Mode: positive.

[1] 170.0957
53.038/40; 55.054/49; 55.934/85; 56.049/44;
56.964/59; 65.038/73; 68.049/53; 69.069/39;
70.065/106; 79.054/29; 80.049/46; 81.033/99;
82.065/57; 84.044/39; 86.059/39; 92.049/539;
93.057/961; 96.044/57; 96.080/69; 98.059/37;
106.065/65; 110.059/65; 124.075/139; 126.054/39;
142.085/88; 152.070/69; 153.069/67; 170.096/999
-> Ion formula C12H12N+; adduct and structure open. Class: Benzene and substituted derivatives. Observed at 3.9 min.
Peak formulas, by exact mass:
- 53.038: C4H5+
- 55.054: C4H7+
- 56.049: C3H6N+
- 65.038: C5H5+
- 68.049: C4H6N+
- 70.065: C4H8N+
- 80.049: C5H6N+ (C7H6 lost)
- 82.065: C5H8N+ (C7H4 lost)
- 92.049: C6H6N+ (C6H6 lost)
- 93.057: C6H7N+•
- 106.065: C7H8N+ (C5H4 lost)
- 153.069: C12H9+ (NH3 lost)
- 170.096: precursor

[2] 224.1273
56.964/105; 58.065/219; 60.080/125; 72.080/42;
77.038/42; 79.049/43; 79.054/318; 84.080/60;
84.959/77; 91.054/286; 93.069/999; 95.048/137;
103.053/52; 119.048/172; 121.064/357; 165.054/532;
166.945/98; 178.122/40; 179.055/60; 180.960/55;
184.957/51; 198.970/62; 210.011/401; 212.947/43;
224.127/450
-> Ion formula C12H18NO3+; adduct and structure open. Observed at 3.9 min.
Peak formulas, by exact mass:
- 58.065: C3H8N+
- 60.080: C3H10N+
- 72.080: C4H10N+
- 77.038: C6H5+
- 79.054: C6H7+
- 84.080: C5H10N+
- 91.054: C7H7+
- 93.069: C7H9+
- 95.048: C6H7O+
- 103.053: C8H7+
- 119.048: C8H7O+
- 121.064: C8H9O+
- 165.054: C9H9O3+ (C3H9N lost)
- 224.127: precursor
Candidates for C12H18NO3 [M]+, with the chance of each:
- 0.10 tyrosine betaine, C[N+](C)(C)C(Cc1ccc(O)cc1)C(=O)O
- 0.05 C[N+](C)(C)CC(OC(=O)O)c1ccccc1 (in silico)
- 0.85 not listed

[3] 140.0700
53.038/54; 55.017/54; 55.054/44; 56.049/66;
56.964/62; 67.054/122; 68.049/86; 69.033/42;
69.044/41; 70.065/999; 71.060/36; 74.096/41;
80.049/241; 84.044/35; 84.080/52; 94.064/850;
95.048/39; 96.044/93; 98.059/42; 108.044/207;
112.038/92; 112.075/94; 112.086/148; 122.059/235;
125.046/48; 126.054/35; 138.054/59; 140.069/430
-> Ion C7H10NO2+, likely [M+H]+ of C7H9NO2; structure open. Observed at 3.9 min.
Peak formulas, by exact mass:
- 53.038: C4H5+ (C3H5NO2 lost)
- 55.017: C3H3O+ (C4H7NO lost)
- 55.054: C4H7+ (C3H3NO2 lost)
- 56.049: C3H6N+ (C4H4O2 lost)
- 67.054: C5H7+ (C2H3NO2 lost)
- 68.049: C4H6N+ (C3H4O2 lost)
- 69.033: C4H5O+ (C3H5NO lost)
- 70.065: C4H8N+ (C3H2O2 lost)
- 80.049: C5H6N+ (C2H4O2 lost)
- 84.080: C5H10N+ (C2O2 lost)
- 94.064: C6H8N+ (CH2O2 lost)
- 96.044: C5H6NO+ (C2H4O lost)
- 98.059: C5H8NO+ (C2H2O lost)
- 108.044: C6H6NO+ (CH4O lost)
- 112.038: C5H6NO2+ (C2H4 lost)
- 112.075: C6H10NO+ (CO lost)
- 122.059: C7H8NO+ (H2O lost)
- 140.069: precursor

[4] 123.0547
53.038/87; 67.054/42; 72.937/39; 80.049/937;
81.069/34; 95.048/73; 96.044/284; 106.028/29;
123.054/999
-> Nicotinamide, C6H6N2O, [M+H]+, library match (level 2). SMILES NC(=O)c1cccnc1 Could also be Isonicotinamide (NC(=O)c1ccncc1). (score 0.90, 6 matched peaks). Observed at 3.9 min.
Peak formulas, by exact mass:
- 53.038: C4H5+ (C2H2N2O lost)
- 80.049: C5H6N+ (HNCO lost)
- 96.044: C5H6NO+ (HCN lost)
- 106.028: C6H4NO+ (NH3 lost)
- 123.054: precursor

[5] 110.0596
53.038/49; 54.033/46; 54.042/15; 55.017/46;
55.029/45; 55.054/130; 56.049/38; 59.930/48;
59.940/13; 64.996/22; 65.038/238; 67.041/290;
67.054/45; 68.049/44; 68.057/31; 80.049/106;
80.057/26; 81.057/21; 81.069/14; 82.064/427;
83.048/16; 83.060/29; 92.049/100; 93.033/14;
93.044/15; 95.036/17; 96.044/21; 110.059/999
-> Ion formula C6H8NO+; adduct and structure open. May be an in-source fragment. Observed at 3.9 min.
Peak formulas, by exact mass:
- 53.038: C4H5+ (C2H3NO lost)
- 54.033: C3H4N+ (C3H4O lost)
- 55.017: C3H3O+ (C3H5N lost)
- 55.054: C4H7+ (C2HNO lost)
- 56.049: C3H6N+ (C3H2O lost)
- 65.038: C5H5+ (CH3NO lost)
- 67.054: C5H7+ (HNCO lost)
- 68.049: C4H6N+ (C2H2O lost)
- 80.049: C5H6N+ (CH2O lost)
- 82.064: C5H8N+ (CO lost)
- 92.049: C6H6N+ (H2O lost)
- 96.044: C5H6NO+ (CH2 lost)
- 110.059: precursor

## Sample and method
Organism: Homo sapiens
Instrument: Orbitrap Fusion Lumos
Study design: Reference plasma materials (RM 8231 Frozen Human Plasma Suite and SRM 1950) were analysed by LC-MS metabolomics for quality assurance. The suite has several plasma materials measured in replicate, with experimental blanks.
Run details: method: C18 HSS T3, positive mode; extract: cold ethanol protein precipitation; material: plasma (NIST RM 8231 suite); group: suite 3 material C
Dataset: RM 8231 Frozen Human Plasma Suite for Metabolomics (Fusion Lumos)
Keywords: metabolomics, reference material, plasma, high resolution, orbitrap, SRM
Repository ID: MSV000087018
